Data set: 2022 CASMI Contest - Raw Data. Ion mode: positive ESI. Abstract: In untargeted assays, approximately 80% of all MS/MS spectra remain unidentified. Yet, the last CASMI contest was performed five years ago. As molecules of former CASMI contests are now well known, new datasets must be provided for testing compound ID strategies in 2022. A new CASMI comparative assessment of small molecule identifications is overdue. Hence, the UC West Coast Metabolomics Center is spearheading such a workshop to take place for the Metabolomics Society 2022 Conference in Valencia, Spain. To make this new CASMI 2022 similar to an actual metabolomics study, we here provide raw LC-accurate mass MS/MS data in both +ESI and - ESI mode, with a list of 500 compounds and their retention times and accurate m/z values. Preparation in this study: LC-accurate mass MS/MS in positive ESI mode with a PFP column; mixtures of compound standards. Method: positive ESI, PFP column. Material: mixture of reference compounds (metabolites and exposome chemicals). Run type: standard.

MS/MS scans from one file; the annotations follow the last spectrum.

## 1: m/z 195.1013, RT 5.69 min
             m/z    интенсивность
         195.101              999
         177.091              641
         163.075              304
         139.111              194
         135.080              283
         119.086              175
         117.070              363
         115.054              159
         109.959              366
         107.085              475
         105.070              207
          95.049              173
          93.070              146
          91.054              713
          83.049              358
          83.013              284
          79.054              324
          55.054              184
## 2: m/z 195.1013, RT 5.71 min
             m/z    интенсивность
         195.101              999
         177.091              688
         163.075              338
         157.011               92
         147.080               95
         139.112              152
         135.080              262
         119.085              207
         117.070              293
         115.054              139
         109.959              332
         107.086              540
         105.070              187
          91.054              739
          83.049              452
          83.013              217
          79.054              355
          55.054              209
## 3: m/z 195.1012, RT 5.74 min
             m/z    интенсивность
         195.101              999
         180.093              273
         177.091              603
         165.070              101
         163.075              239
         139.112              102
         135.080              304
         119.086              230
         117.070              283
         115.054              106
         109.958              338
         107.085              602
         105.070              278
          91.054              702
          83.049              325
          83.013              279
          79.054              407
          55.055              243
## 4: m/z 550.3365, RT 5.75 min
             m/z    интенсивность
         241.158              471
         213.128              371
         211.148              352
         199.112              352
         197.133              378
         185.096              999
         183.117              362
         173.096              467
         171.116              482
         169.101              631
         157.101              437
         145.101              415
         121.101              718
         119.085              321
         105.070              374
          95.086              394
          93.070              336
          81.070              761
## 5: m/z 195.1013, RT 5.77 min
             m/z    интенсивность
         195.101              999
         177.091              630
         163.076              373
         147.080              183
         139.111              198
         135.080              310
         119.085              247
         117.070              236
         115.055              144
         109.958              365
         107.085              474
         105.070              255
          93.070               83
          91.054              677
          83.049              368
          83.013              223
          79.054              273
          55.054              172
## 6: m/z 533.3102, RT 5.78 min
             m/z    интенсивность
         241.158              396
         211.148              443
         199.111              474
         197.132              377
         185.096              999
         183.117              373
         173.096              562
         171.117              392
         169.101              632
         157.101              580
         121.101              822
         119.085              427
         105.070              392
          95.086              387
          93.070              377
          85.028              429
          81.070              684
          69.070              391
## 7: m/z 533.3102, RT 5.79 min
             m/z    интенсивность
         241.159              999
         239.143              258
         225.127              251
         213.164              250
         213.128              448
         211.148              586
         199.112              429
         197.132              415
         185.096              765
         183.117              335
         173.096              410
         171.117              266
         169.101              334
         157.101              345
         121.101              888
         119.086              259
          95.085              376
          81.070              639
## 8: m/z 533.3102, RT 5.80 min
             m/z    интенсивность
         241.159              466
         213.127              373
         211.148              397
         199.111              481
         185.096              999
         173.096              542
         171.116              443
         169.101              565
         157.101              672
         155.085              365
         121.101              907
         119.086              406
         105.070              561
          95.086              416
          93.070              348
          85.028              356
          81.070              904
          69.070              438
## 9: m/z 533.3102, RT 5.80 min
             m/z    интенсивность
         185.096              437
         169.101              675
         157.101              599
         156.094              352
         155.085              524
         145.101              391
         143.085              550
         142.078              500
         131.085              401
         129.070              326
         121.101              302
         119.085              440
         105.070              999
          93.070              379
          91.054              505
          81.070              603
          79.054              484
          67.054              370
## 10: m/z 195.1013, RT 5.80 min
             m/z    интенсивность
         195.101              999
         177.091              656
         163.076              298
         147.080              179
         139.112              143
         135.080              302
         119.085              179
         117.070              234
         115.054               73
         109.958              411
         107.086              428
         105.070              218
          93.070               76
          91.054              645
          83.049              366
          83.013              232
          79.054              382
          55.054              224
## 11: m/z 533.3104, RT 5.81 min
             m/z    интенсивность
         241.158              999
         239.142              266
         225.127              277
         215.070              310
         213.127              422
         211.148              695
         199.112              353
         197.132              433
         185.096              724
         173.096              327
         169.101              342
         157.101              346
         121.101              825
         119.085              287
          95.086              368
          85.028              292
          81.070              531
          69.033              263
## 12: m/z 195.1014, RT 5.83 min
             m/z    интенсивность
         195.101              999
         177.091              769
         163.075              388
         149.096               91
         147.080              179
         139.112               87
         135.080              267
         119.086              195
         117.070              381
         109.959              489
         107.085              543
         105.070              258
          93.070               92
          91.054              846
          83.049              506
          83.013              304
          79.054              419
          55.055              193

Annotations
1 (195.1013): Ion formula C11H15O3+; adduct and structure open. Likely class: Pyrans. Confidence 1.00.
Annotated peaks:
195.101: C11H15O3+ precursor
177.091: C11H13O2+ (H2O lost)
163.075: C10H11O2+ (CH4O lost)
139.111: C9H15O+ (C2O2 lost)
135.080: C9H11O+ (C2H4O2 lost)
119.086: C9H11+ (C2H4O3 lost)
117.070: C9H9+ (C2H6O3 lost)
115.054: C9H7+ (C2H8O3 lost)
107.085: C8H11+ (C3H4O3 lost)
105.070: C8H9+ (C3H6O3 lost)
95.049: C6H7O+
93.070: C7H9+
91.054: C7H7+
83.049: C5H7O+
83.013: C4H3O2+
79.054: C6H7+
55.054: C4H7+
2 (195.1013): Ion formula C11H15O3+; adduct and structure open. Likely class: Pyrans. Confidence 1.00.
Annotated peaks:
195.101: C11H15O3+ precursor
177.091: C11H13O2+ (H2O lost)
163.075: C10H11O2+ (CH4O lost)
147.080: C10H11O+ (CH4O2 lost)
139.112: C9H15O+ (C2O2 lost)
135.080: C9H11O+ (C2H4O2 lost)
119.085: C9H11+ (C2H4O3 lost)
117.070: C9H9+ (C2H6O3 lost)
115.054: C9H7+ (C2H8O3 lost)
107.086: C8H11+ (C3H4O3 lost)
105.070: C8H9+ (C3H6O3 lost)
91.054: C7H7+
83.049: C5H7O+
83.013: C4H3O2+
79.054: C6H7+
55.054: C4H7+
3 (195.1012): Ion formula C11H15O3+; adduct and structure open. Likely class: Pyrans.
Annotated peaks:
195.101: C11H15O3+ precursor
177.091: C11H13O2+ (H2O lost)
163.075: C10H11O2+ (CH4O lost)
139.112: C9H15O+ (C2O2 lost)
135.080: C9H11O+ (C2H4O2 lost)
119.086: C9H11+ (C2H4O3 lost)
117.070: C9H9+ (C2H6O3 lost)
115.054: C9H7+ (C2H8O3 lost)
107.085: C8H11+ (C3H4O3 lost)
105.070: C8H9+ (C3H6O3 lost)
91.054: C7H7+
83.049: C5H7O+
83.013: C4H3O2+
79.054: C6H7+
55.055: C4H7+
4 (550.3365): Ion C30H48NO8+, likely [M+NH4]+ of C30H44O8; structure open. Confidence 0.81.
Annotated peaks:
241.158: C17H21O+
213.128: C15H17O+
211.148: C16H19+
199.112: C14H15O+
197.133: C15H17+
185.096: C13H13O+
183.117: C14H15+
173.096: C12H13O+
171.116: C13H15+
169.101: C13H13+
157.101: C12H13+
145.101: C11H13+
121.101: C9H13+
119.085: C9H11+
105.070: C8H9+
95.086: C7H11+
93.070: C7H9+
81.070: C6H9+
5 (195.1013): Ion formula C11H15O3+; adduct and structure open. Likely class: Pyrans. Confidence 1.00.
Annotated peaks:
195.101: C11H15O3+ precursor
177.091: C11H13O2+ (H2O lost)
163.076: C10H11O2+ (CH4O lost)
147.080: C10H11O+ (CH4O2 lost)
139.111: C9H15O+ (C2O2 lost)
135.080: C9H11O+ (C2H4O2 lost)
119.085: C9H11+ (C2H4O3 lost)
117.070: C9H9+ (C2H6O3 lost)
115.055: C9H7+ (C2H8O3 lost)
107.085: C8H11+ (C3H4O3 lost)
105.070: C8H9+ (C3H6O3 lost)
93.070: C7H9+
91.054: C7H7+
83.049: C5H7O+
83.013: C4H3O2+
79.054: C6H7+
55.054: C4H7+
6 (533.3102): Ion formula C30H45O8+; adduct and structure open. Confidence 1.00.
Annotated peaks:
241.158: C17H21O+
211.148: C16H19+
199.111: C14H15O+
197.132: C15H17+
185.096: C13H13O+
183.117: C14H15+
173.096: C12H13O+
171.117: C13H15+
169.101: C13H13+
157.101: C12H13+
121.101: C9H13+
119.085: C9H11+
105.070: C8H9+
95.086: C7H11+
93.070: C7H9+
85.028: C4H5O2+
81.070: C6H9+
69.070: C5H9+
7 (533.3102): Ion formula C30H45O8+; adduct and structure open.
Annotated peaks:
241.159: C17H21O+
239.143: C17H19O+
225.127: C16H17O+
213.164: C16H21+
213.128: C15H17O+
211.148: C16H19+
199.112: C14H15O+
197.132: C15H17+
185.096: C13H13O+
183.117: C14H15+
173.096: C12H13O+
171.117: C13H15+
169.101: C13H13+
157.101: C12H13+
121.101: C9H13+
119.086: C9H11+
95.085: C7H11+
81.070: C6H9+
8 (533.3102): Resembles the [M+H]+ spectrum of a known compound (CC(=O)OC1C(OC(=O)C(C)C)C2(C)OC3(CCC2(C)C2CCCC4(CO4)C12C)COC(=O)C3, m/z 479.2639); the precursor differs by +C4H6. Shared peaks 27, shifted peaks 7. Formula C30H44O8, [M+H]+. The scaffold is a hypothesis.
Annotated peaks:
241.159: C17H21O+
213.127: C15H17O+
211.148: C16H19+
199.111: C14H15O+
185.096: C13H13O+
173.096: C12H13O+
171.116: C13H15+
169.101: C13H13+
157.101: C12H13+
155.085: C12H11+
121.101: C9H13+
119.086: C9H11+
105.070: C8H9+
95.086: C7H11+
93.070: C7H9+
81.070: C6H9+
9 (533.3102): Ion formula C30H45O8+; adduct and structure open. Confidence 0.98.
Annotated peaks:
185.096: C13H13O+
169.101: C13H13+
157.101: C12H13+
156.094: C12H12+•
155.085: C12H11+
145.101: C11H13+
143.085: C11H11+
142.078: C11H10+•
131.085: C10H11+
129.070: C10H9+
121.101: C9H13+
119.085: C9H11+
105.070: C8H9+
93.070: C7H9+
91.054: C7H7+
81.070: C6H9+
79.054: C6H7+
67.054: C5H7+
10 (195.1013): Ion formula C11H15O3+; adduct and structure open. Likely class: Pyrans.
Annotated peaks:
195.101: C11H15O3+ precursor
177.091: C11H13O2+ (H2O lost)
163.076: C10H11O2+ (CH4O lost)
147.080: C10H11O+ (CH4O2 lost)
139.112: C9H15O+ (C2O2 lost)
135.080: C9H11O+ (C2H4O2 lost)
119.085: C9H11+ (C2H4O3 lost)
117.070: C9H9+ (C2H6O3 lost)
115.054: C9H7+ (C2H8O3 lost)
107.086: C8H11+ (C3H4O3 lost)
105.070: C8H9+ (C3H6O3 lost)
93.070: C7H9+
91.054: C7H7+
83.049: C5H7O+
83.013: C4H3O2+
79.054: C6H7+
55.054: C4H7+
11 (533.3104): Ion formula C30H45O8+; adduct and structure open.
Annotated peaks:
241.158: C17H21O+
239.142: C17H19O+
225.127: C16H17O+
215.070: C13H11O3+
213.127: C15H17O+
211.148: C16H19+
199.112: C14H15O+
197.132: C15H17+
185.096: C13H13O+
173.096: C12H13O+
169.101: C13H13+
157.101: C12H13+
121.101: C9H13+
119.085: C9H11+
95.086: C7H11+
85.028: C4H5O2+
81.070: C6H9+
69.033: C4H5O+
12 (195.1014): Ion formula C11H15O3+; adduct and structure open. Likely class: Pyrans.
Annotated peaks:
195.101: C11H15O3+ precursor
177.091: C11H13O2+ (H2O lost)
163.075: C10H11O2+ (CH4O lost)
149.096: C10H13O+ (CH2O2 lost)
147.080: C10H11O+ (CH4O2 lost)
139.112: C9H15O+ (C2O2 lost)
135.080: C9H11O+ (C2H4O2 lost)
119.086: C9H11+ (C2H4O3 lost)
117.070: C9H9+ (C2H6O3 lost)
107.085: C8H11+ (C3H4O3 lost)
105.070: C8H9+ (C3H6O3 lost)
93.070: C7H9+
91.054: C7H7+
83.049: C5H7O+
83.013: C4H3O2+
79.054: C6H7+
55.055: C4H7+
